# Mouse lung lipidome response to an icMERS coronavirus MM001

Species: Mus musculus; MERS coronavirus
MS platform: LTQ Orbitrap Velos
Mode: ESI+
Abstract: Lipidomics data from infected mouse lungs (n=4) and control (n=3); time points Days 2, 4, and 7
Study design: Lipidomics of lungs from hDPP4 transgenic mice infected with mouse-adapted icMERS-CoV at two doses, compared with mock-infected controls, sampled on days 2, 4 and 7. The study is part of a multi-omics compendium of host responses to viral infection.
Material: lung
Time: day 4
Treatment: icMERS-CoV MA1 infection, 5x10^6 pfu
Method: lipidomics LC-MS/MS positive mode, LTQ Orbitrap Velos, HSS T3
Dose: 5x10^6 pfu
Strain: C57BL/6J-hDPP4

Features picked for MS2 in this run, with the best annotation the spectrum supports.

{"SpectrumId": "F1", "ParentMz": 1014.7507, "Z": "1+", "RtSeconds": 4033, "peaks": {"91.0543": [100, "C7H7+"], "93.0699": [62, "C7H9+"], "95.0855": [36, "C7H11+"], "105.0699": [64, "C8H9+"], "107.0855": [36, "C8H11+"], "117.0698": [69, "C9H9+"], "119.0855": [73, "C9H11+"], "121.1010": [36, "C9H13+"], "129.0697": [40, "C10H9+"], "131.0854": [93, "C10H11+"], "133.1010": [49, "C10H13+"], "143.0854": [32, "C11H11+"], "145.1010": [64, "C11H13+"], "147.1166": [26, "C11H15+"], "157.1010": [28, "C12H13+"], "159.1167": [45, "C12H15+"], "161.1324": [25, "C12H17+"], "171.1165": [27, "C13H15+"], "173.1322": [33, "C13H17+"], "201.1634": [36, "C15H21+"], "385.2729": [30, "C25H37O3+"], "669.4869": [30, "C45H65O4+"]}}
Result: Best ion formula, uncertain: C67H100NO6+.

{"SpectrumId": "F2", "ParentMz": 369.3509, "Z": "1+", "RtSeconds": 4034, "peaks": {"95.0855": [8, "C7H11+"], "97.1012": [4, "C7H13+"], "109.1012": [11, "C8H13+"], "121.1011": [5, "C9H13+"], "123.1168": [6, "C9H15+"], "135.1167": [15, "C10H15+"], "147.1167": [18, "C11H15+"], "149.1323": [8, "C11H17+"], "161.1323": [19, "C12H17+"], "163.1480": [4, "C12H19+"], "175.1478": [9, "C13H19+"], "189.1636": [7, "C14H21+"], "203.1791": [6, "C15H23+"], "215.1789": [7, "C16H23+"], "229.1945": [4, "C17H25+"], "233.2261": [5, "C17H29+"], "243.2104": [8, "C18H27+"], "257.2260": [6, "C19H29+"], "259.2416": [8, "C19H31+"], "273.2573": [4, "C20H33+"], "287.2734": [5, "C21H35+"], "369.3515": [100, "precursor"]}}
Result: Composition C27H45+; not identified further. Likely class: Steroids and steroid derivatives.

{"SpectrumId": "F3", "ParentMz": 853.6783, "Z": "1+", "RtSeconds": 4048, "peaks": {"184.0730": [100, "C5H15NO4P+"], "185.0764": 12, "195.9169": 3, "241.9229": 3, "244.7800": 4, "304.0397": 3, "363.1710": 6, "467.2831": 3, "524.3907": 4, "536.5811": 4, "653.5462": 3, "671.7449": 4, "710.2328": 4, "798.3215": 3, "820.1461": 3, "820.2287": 3}}
Result: Best ion formula, uncertain: C49H94N2O7P+.
